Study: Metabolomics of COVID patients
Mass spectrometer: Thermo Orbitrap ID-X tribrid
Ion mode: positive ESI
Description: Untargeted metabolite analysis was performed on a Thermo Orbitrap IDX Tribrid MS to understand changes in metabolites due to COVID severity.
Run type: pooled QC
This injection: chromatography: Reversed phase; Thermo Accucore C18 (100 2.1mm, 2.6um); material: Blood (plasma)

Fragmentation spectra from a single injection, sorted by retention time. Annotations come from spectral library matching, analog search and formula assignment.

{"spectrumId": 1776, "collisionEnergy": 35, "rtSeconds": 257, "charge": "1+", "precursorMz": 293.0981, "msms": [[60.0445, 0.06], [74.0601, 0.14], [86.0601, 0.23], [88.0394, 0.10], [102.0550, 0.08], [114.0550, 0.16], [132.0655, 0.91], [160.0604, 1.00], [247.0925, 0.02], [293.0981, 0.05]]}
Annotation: [M+H]+ of EDTA (C10H16N2O8); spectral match. C(C(=O)O)N(CCN(CC(=O)O)CC(=O)O)CC(=O)O Regioisomers cannot be ruled out by MS2.
Peak assignments: 60.0445 C2H6NO+; 74.0601 C3H8NO+; 86.0601 C4H8NO+; 88.0394 C3H6NO2+; 102.0550 C4H8NO2+; 114.0550 C5H8NO2+; 132.0655 C5H10NO3+; 160.0604 C6H10NO4+ (piece *CCN(CC(=O)O)CC(=O)O); 247.0925 C9H15N2O6+ (CH2O2 lost); 293.0981 C10H17N2O8+ (precursor)

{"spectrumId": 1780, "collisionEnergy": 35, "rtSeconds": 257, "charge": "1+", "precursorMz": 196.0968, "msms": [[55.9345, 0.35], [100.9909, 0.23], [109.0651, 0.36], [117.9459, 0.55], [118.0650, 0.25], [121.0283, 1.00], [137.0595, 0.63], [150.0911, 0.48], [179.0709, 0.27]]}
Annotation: Composition C10H14NO3+; not identified further. Confidence 0.99.
Peak assignments: 109.0651 C7H9O+ (C3H5NO2 lost); 118.0650 C8H8N+ (C2H6O3 lost); 121.0283 C7H5O2+ (C3H9NO lost); 137.0595 C8H9O2+ (C2H5NO lost); 150.0911 C9H12NO+ (CH2O2 lost); 179.0709 C10H11O3+ (NH3 lost)

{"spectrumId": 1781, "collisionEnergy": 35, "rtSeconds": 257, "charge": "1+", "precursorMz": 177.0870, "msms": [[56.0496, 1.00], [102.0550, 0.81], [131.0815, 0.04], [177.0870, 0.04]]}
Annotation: Likely formula C6H12N2O4 ([M+H]+, ion C6H13N2O4+). Likely class: Carboxylic acids and derivatives. Confidence 0.97.
Peak assignments: 56.0496 C3H6N+; 102.0550 C4H8NO2+ (C2H5NO2 lost); 177.0870 C6H13N2O4+ (precursor)
Ranked candidates for C6H12N2O4 [M+H]+: Ethylenediaminediacetic acid, O=C(O)CNCCNCC(=O)O, p=0.57; 2-[2-aminoethyl(carboxymethyl)amino]acetic acid, NCCN(CC(=O)O)CC(=O)O, p=0.11; none of these, p=0.32

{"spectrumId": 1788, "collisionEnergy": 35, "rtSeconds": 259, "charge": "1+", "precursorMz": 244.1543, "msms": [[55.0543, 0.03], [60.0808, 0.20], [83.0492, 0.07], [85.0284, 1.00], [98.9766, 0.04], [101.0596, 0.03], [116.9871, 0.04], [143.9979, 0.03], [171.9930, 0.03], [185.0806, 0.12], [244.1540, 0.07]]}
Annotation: Composition C12H22NO4+; not identified further. Confidence 1.00.
Peak assignments: 60.0808 C3H10N+; 83.0492 C5H7O+; 85.0284 C4H5O2+; 185.0806 C9H13O4+ (C3H9N lost); 244.1540 C12H22NO4+ (precursor)

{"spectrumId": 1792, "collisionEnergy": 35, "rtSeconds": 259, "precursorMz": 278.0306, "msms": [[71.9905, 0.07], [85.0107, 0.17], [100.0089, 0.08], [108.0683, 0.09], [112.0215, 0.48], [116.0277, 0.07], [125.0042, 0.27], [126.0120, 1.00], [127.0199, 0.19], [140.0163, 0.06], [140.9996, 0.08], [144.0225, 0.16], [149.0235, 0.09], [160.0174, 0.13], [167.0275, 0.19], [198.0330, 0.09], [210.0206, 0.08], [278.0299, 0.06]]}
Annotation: Unknown.

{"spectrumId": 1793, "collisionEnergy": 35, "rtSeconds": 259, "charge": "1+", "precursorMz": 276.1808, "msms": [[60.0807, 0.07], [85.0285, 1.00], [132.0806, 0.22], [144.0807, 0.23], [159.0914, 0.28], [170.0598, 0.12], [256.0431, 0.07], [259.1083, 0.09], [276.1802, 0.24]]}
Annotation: Lipid: CAR 6:0;O (C13H25NO5, [M+H]+). The places of the oxygens and of any double bond are not determined.
Peak assignments: 60.0807 C3H10N+; 85.0285 C4H5O2+; 132.0806 C9H10N+; 144.0807 C10H10N+; 276.1802 C13H26NO5+ (precursor)

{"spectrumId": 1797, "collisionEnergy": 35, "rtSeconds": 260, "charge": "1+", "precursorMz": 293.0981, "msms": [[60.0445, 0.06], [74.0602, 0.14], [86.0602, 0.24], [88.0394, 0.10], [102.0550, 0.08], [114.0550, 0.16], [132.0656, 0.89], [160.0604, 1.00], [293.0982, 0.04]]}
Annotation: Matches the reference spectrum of EDTA. Formula C10H16N2O8, ion [M+H]+, structure O=C(O)CN(CCN(CC(=O)O)CC(=O)O)CC(=O)O.
Peak assignments: 60.0445 C2H6NO+; 74.0602 C3H8NO+; 86.0602 C4H8NO+; 88.0394 C3H6NO2+; 102.0550 C4H8NO2+; 114.0550 C5H8NO2+; 132.0656 C5H10NO3+; 160.0604 C6H10NO4+ (piece *CCN(CC(=O)O)CC(=O)O); 293.0982 C10H17N2O8+ (precursor)

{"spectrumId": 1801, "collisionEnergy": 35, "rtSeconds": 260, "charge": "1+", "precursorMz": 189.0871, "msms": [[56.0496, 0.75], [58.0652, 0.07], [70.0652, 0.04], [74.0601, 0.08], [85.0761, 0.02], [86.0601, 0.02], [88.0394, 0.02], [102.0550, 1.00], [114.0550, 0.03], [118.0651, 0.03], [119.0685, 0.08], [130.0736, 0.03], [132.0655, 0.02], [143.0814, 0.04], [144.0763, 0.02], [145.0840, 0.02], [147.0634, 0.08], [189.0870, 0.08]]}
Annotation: Composition C7H13N2O4+; not identified further. Likely class: Carboxylic acids and derivatives. May be an in-source fragment. Confidence 1.00.
Peak assignments: 56.0496 C3H6N+; 58.0652 C3H8N+; 74.0601 C3H8NO+; 102.0550 C4H8NO2+ (C3H5NO2 lost); 189.0870 C7H13N2O4+ (precursor)

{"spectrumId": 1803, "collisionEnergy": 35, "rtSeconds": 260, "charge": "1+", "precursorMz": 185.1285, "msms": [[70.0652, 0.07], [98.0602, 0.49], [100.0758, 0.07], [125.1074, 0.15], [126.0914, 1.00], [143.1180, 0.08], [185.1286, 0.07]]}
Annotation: Composition C9H17N2O2+; not identified further. Likely class: Pyrrolidines. Confidence 1.00.
Peak assignments: 70.0652 C4H8N+; 98.0602 C5H8NO+ (C4H9NO lost); 100.0758 C5H10NO+ (C4H7NO lost); 125.1074 C7H13N2+ (C2H4O2 lost); 126.0914 C7H12NO+ (C2H5NO lost); 143.1180 C7H15N2O+ (C2H2O lost); 185.1286 C9H17N2O2+ (precursor)

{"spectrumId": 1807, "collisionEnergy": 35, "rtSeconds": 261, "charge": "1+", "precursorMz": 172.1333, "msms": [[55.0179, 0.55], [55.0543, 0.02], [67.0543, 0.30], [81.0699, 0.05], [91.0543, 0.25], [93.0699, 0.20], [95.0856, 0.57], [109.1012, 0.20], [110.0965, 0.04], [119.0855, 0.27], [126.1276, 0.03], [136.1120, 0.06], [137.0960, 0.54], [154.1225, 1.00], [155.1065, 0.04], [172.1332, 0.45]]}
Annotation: C9H17NO2, seen as [M+H]+. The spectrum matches gabapentin, NCC1(CC(=O)O)CCCCC1 (MSI level 2).
Peak assignments: 55.0179 C3H3O+; 55.0543 C4H7+; 67.0543 C5H7+; 81.0699 C6H9+ (C3H9NO2 lost); 91.0543 C7H7+ (C2H11NO2 lost); 93.0699 C7H9+ (C2H9NO2 lost); 95.0856 C7H11+ (C2H7NO2 lost); 109.1012 C8H13+ (CH5NO2 lost); 110.0965 C7H12N+ (C2H6O2 lost); 119.0855 C9H11+ (2 H2O + NH3 lost); 126.1276 C8H16N+ (CH2O2 lost); 136.1120 C9H14N+ (2 H2O lost); 137.0960 C9H13O+ (H2O + NH3 lost); 154.1225 C9H16NO+ (H2O lost); 155.1065 C9H15O2+ (NH3 lost); 172.1332 C9H18NO2+ (precursor)

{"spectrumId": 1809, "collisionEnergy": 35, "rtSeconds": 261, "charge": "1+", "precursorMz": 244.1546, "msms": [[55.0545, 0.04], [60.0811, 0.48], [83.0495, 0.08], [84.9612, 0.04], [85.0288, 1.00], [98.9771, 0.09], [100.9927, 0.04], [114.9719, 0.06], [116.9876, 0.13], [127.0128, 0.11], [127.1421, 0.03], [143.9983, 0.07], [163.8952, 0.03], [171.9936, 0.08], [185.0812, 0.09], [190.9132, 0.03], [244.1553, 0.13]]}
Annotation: Composition C12H22NO4+; not identified further. Likely class: Fatty Acyls. Confidence 1.00.
Peak assignments: 60.0811 C3H10N+; 83.0495 C5H7O+; 85.0288 C4H5O2+; 185.0812 C9H13O4+ (C3H9N lost); 244.1553 C12H22NO4+ (precursor)

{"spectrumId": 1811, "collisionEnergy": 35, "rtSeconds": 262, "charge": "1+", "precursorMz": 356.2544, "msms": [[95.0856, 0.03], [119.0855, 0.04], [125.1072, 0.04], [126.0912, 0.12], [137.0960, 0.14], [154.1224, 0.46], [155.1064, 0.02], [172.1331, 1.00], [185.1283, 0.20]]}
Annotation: Level 4: C18H33N3O4 | [M+H]+.
Peak assignments: 126.0912 C7H12NO+; 137.0960 C9H13O+; 154.1224 C9H16NO+; 172.1331 C9H18NO2+; 185.1283 C9H17N2O2+

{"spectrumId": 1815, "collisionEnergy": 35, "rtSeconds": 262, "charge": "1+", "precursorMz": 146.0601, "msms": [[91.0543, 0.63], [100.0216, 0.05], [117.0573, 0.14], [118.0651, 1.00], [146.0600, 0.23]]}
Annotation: Composition C9H8NO+; not identified further. Confidence 1.00.
Peak assignments: 91.0543 C7H7+ (C2HNO lost); 117.0573 C8H7N+•; 118.0651 C8H8N+ (CO lost); 146.0600 C9H8NO+ (precursor)

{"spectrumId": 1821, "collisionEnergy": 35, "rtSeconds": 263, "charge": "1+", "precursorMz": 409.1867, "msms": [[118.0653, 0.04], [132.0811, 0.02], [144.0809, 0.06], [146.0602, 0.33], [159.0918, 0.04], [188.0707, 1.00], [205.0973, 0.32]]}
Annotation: Composition C22H25N4O4+; not identified further. Confidence 0.99.
Peak assignments: 118.0653 C8H8N+; 144.0809 C10H10N+; 146.0602 C9H8NO+; 159.0918 C10H11N2+; 188.0707 C11H10NO2+; 205.0973 C11H13N2O2+
Ranked candidates for C11H12N2O2 [2M+H]+: Tryptophan, NC(Cc1c[nH]c2ccccc12)C(=O)O, p=0.30; none of these, p=0.70

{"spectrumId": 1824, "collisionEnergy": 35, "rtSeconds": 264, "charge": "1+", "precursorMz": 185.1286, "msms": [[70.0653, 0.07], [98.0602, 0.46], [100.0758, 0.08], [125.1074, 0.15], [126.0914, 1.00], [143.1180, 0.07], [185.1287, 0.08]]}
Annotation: Composition C9H17N2O2+; not identified further. Confidence 1.00.
Peak assignments: 70.0653 C4H8N+; 98.0602 C5H8NO+ (C4H9NO lost); 100.0758 C5H10NO+ (C4H7NO lost); 125.1074 C7H13N2+ (C2H4O2 lost); 126.0914 C7H12NO+ (C2H5NO lost); 143.1180 C7H15N2O+ (C2H2O lost); 185.1287 C9H17N2O2+ (precursor)

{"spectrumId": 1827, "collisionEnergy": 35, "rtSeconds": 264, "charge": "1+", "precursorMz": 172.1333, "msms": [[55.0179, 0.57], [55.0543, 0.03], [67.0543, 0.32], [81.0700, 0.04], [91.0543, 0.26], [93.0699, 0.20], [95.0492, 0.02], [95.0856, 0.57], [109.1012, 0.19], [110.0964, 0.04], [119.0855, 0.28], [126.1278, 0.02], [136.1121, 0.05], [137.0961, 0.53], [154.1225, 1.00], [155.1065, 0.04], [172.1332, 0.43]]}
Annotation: Level 2: gabapentin | C9H17NO2 | [M+H]+ | NCC1(CC(=O)O)CCCCC1 Stereochemistry is not determined. Co-elutes with 1811, which gives this ion as a fragment: possibly formed in the source.
Peak assignments: 55.0179 C3H3O+; 55.0543 C4H7+; 67.0543 C5H7+; 81.0700 C6H9+ (C3H9NO2 lost); 91.0543 C7H7+ (C2H11NO2 lost); 93.0699 C7H9+ (C2H9NO2 lost); 95.0492 C6H7O+ (C3H11NO lost); 95.0856 C7H11+ (C2H7NO2 lost); 109.1012 C8H13+ (CH5NO2 lost); 110.0964 C7H12N+ (C2H6O2 lost); 119.0855 C9H11+ (2 H2O + NH3 lost); 126.1278 C8H16N+ (CH2O2 lost); 136.1121 C9H14N+ (2 H2O lost); 137.0961 C9H13O+ (H2O + NH3 lost); 154.1225 C9H16NO+ (H2O lost); 155.1065 C9H15O2+ (NH3 lost); 172.1332 C9H18NO2+ (precursor)

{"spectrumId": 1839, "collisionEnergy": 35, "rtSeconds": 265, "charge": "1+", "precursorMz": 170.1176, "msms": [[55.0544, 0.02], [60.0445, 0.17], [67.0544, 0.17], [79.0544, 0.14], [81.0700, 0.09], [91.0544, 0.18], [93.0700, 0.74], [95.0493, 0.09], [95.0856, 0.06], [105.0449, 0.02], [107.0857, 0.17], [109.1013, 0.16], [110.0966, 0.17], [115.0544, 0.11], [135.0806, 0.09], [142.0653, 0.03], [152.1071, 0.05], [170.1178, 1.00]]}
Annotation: Likely formula C9H15NO2 ([M+H]+, ion C9H16NO2+). Confidence 0.98.
Peak assignments: 60.0445 C2H6NO+; 67.0544 C5H7+; 79.0544 C6H7+ (C3H9NO2 lost); 81.0700 C6H9+ (C3H7NO2 lost); 91.0544 C7H7+ (C2H9NO2 lost); 93.0700 C7H9+ (C2H7NO2 lost); 95.0493 C6H7O+ (C3H9NO lost); 95.0856 C7H11+ (C2H5NO2 lost); 107.0857 C8H11+ (CH5NO2 lost); 109.1013 C8H13+ (CH3NO2 lost); 110.0966 C7H12N+ (C2H4O2 lost); 135.0806 C9H11O+ (H2O + NH3 lost); 152.1071 C9H14NO+ (H2O lost); 170.1178 C9H16NO2+ (precursor)

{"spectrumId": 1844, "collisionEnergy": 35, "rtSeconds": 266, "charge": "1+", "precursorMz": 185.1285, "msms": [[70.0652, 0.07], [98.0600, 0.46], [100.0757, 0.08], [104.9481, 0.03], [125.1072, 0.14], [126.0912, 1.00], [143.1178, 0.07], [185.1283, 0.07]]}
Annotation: Composition C9H17N2O2+; not identified further. Confidence 1.00.
Peak assignments: 70.0652 C4H8N+; 98.0600 C5H8NO+ (C4H9NO lost); 100.0757 C5H10NO+ (C4H7NO lost); 125.1072 C7H13N2+ (C2H4O2 lost); 126.0912 C7H12NO+ (C2H5NO lost); 143.1178 C7H15N2O+ (C2H2O lost); 185.1283 C9H17N2O2+ (precursor)

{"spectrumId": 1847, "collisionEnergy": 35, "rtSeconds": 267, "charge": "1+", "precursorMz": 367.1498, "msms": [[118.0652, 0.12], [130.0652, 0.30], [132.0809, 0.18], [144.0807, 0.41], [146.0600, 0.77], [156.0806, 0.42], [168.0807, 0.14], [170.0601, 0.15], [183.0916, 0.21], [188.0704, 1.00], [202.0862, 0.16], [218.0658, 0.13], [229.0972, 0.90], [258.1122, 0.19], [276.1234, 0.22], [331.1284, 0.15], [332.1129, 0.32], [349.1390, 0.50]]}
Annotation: C17H22N2O7, [M+H]+: 1-beta-D-Glucopyranosyl-L-tryptophan or an isomer (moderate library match). NC(Cc1cn(C2OC(CO)C(O)C(O)C2O)c2ccccc12)C(=O)O.
Peak assignments: 118.0652 C8H8N+; 130.0652 C9H8N+; 132.0809 C9H10N+; 144.0807 C10H10N+; 146.0600 C9H8NO+; 156.0806 C11H10N+; 168.0807 C12H10N+; 170.0601 C11H8NO+; 183.0916 C12H11N2+; 188.0704 C11H10NO2+; 202.0862 C12H12NO2+; 218.0658 C8H12NO6+; 229.0972 C13H13N2O2+; 258.1122 C15H16NO3+; 276.1234 C15H18NO4+ (C2H5NO3 lost); 332.1129 C17H18NO6+ (H2O + NH3 lost)

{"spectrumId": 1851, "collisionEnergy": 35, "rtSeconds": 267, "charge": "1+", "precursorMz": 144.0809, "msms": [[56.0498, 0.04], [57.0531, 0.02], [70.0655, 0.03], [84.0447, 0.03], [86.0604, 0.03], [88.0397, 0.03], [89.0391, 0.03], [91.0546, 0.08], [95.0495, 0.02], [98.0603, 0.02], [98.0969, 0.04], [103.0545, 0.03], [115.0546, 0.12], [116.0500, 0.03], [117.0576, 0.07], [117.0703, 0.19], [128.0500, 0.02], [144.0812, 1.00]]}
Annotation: Composition C10H10N+; not identified further. May be an in-source fragment. Confidence 0.99.
Peak assignments: 56.0498 C3H6N+ (C7H4 lost); 89.0391 C7H5+ (C3H5N lost); 91.0546 C7H7+ (C3H3N lost); 103.0545 C8H7+ (C2H3N lost); 115.0546 C9H7+ (CH3N lost); 116.0500 C8H6N+ (C2H4 lost); 117.0576 C8H7N+•; 117.0703 C9H9+ (HCN lost); 128.0500 C9H6N+ (CH4 lost); 144.0812 C10H10N+ (precursor)

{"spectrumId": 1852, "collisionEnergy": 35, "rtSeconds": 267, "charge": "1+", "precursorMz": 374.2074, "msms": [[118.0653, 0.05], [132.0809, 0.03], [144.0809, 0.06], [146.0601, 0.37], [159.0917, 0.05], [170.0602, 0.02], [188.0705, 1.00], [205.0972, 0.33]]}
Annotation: Likely formula C20H27N3O4 ([M+H]+, ion C20H28N3O4+). Confidence 0.87.
Peak assignments: 118.0653 C8H8N+; 144.0809 C10H10N+; 146.0601 C9H8NO+; 159.0917 C10H11N2+; 188.0705 C11H10NO2+; 205.0972 C11H13N2O2+

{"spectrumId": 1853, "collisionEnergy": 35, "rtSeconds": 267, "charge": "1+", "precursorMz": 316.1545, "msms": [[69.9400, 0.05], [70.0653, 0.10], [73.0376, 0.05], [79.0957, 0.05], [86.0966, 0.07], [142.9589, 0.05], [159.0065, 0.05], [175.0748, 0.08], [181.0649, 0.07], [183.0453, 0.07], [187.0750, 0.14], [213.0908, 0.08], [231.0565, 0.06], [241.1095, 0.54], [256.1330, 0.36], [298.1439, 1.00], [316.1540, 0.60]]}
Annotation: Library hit: oxycodone; C18H21NO4; [M+H]+; C1CC23c4c5ccc(OC)c4OC2C(=O)CCC3(O)C(C5)N1C.
Peak assignments: 70.0653 C4H8N+; 175.0748 C11H11O2+; 181.0649 C13H9O+; 187.0750 C12H11O2+; 213.0908 C14H13O2+; 241.1095 C15H15NO2+•; 256.1330 C16H18NO2+ (C2H4O2 lost); 298.1439 C18H20NO3+ (H2O lost); 316.1540 C18H22NO4+ (precursor)

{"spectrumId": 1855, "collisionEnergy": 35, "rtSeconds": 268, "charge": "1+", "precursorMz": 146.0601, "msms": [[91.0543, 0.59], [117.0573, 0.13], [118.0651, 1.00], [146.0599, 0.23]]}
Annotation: Composition C9H8NO+; not identified further. May be an in-source fragment. Confidence 1.00.
Peak assignments: 91.0543 C7H7+ (C2HNO lost); 117.0573 C8H7N+•; 118.0651 C8H8N+ (CO lost); 146.0599 C9H8NO+ (precursor)

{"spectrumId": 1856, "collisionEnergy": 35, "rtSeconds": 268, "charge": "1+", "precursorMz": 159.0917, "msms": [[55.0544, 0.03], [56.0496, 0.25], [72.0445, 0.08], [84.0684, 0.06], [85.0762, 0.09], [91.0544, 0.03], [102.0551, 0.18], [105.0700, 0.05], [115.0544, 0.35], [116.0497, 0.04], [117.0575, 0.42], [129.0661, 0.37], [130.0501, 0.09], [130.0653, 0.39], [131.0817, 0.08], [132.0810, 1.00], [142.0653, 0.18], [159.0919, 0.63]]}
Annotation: Likely formula C10H10N2 ([M+H]+, ion C10H11N2+). Confidence 0.86.
Peak assignments: 56.0496 C3H6N+; 105.0700 C8H9+ (C2H2N2 lost); 115.0544 C9H7+ (CH4N2 lost); 117.0575 C8H7N+•; 130.0653 C9H8N+ (CH3N lost); 132.0810 C9H10N+ (HCN lost); 142.0653 C10H8N+ (NH3 lost); 159.0919 C10H11N2+ (precursor)
Ranked candidates for C10H10N2 [M+H]+: 1,2,3,4-tetrahydropyrrolo[2,3-b]indole, c1ccc2c3c([nH]c2c1)NCC3, p=0.40; 3-(aziridin-2-yl)-1H-indole, c1ccc2c(C3CN3)c[nH]c2c1, p=0.16; none of these, p=0.44

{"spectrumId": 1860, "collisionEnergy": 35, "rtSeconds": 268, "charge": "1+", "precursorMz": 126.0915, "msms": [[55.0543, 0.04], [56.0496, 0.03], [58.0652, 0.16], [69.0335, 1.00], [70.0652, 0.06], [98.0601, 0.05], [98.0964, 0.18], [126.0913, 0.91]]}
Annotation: Composition C7H12NO+; not identified further. May be an in-source fragment. Confidence 1.00.
Peak assignments: 55.0543 C4H7+ (C3H5NO lost); 58.0652 C3H8N+ (C4H4O lost); 69.0335 C4H5O+ (C3H7N lost); 70.0652 C4H8N+ (C3H4O lost); 98.0601 C5H8NO+ (C2H4 lost); 98.0964 C6H12N+ (CO lost); 126.0913 C7H12NO+ (precursor)

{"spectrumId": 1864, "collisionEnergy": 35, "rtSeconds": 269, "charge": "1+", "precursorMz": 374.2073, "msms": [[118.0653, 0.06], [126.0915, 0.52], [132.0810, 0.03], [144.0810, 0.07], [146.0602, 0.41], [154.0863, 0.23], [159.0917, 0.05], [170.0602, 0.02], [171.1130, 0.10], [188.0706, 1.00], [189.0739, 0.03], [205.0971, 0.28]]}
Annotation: Likely formula C20H27N3O4 ([M+H]+, ion C20H28N3O4+). Confidence 0.86.
Peak assignments: 118.0653 C8H8N+; 126.0915 C7H12NO+; 144.0810 C10H10N+; 146.0602 C9H8NO+; 154.0863 C8H12NO2+; 159.0917 C10H11N2+; 171.1130 C8H15N2O2+; 188.0706 C11H10NO2+; 205.0971 C11H13N2O2+

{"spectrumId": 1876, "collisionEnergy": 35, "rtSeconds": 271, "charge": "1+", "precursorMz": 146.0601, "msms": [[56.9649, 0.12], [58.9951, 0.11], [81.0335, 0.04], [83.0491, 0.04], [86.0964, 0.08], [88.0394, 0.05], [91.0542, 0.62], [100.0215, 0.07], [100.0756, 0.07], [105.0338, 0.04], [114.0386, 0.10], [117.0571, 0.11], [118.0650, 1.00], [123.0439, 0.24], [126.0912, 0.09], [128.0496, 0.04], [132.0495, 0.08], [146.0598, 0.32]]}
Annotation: Composition C9H8NO+; not identified further. May be an in-source fragment. Confidence 1.00.
Peak assignments: 81.0335 C5H5O+ (C4H3N lost); 91.0542 C7H7+ (C2HNO lost); 117.0571 C8H7N+•; 118.0650 C8H8N+ (CO lost); 128.0496 C9H6N+ (H2O lost); 146.0598 C9H8NO+ (precursor)

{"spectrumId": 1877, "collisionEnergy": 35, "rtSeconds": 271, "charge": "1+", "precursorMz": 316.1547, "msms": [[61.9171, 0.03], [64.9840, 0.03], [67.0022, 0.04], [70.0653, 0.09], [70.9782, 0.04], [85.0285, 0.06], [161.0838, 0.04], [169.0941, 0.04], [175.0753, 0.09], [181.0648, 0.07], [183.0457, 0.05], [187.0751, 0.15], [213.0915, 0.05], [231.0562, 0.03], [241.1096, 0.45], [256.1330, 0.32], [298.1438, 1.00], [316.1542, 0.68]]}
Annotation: Neutral formula C18H21NO4 ([M+H]+); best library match oxycodone, SMILES COc1ccc2c3c1OC1C(=O)CCC4(O)C(C2)N(C)CCC314. No standard was run, so an isomer is possible.
Peak assignments: 70.0653 C4H8N+; 175.0753 C11H11O2+; 181.0648 C13H9O+; 187.0751 C12H11O2+; 213.0915 C14H13O2+; 241.1096 C15H15NO2+•; 256.1330 C16H18NO2+ (C2H4O2 lost); 298.1438 C18H20NO3+ (H2O lost); 316.1542 C18H22NO4+ (precursor)

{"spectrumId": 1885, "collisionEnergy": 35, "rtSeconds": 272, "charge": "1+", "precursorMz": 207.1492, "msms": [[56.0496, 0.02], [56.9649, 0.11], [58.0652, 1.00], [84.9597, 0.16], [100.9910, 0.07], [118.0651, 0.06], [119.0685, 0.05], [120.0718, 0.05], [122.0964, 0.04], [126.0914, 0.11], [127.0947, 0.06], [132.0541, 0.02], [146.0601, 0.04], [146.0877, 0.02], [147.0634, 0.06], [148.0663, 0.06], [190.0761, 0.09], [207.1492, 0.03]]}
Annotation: Likely formula C12H18N2O ([M+H]+, ion C12H19N2O+). Confidence 0.95.
Peak assignments: 58.0652 C3H8N+; 118.0651 C8H8N+ (C4H11NO lost); 126.0914 C7H12NO+ (C5H7N lost); 207.1492 C12H19N2O+ (precursor)
Ranked candidates for C12H18N2O [M+H]+: Norlidocaine, CCNCC(=O)Nc1c(C)cccc1C, p=0.48; 2-amino-2',6'-butyroxylidide, CCC(N)C(=O)Nc1c(C)cccc1C, p=0.05; 2-(dimethylamino)-N-(2,6-dimethylphenyl)acetamide, Cc1cccc(C)c1NC(=O)CN(C)C, p=0.03; none of these, p=0.44
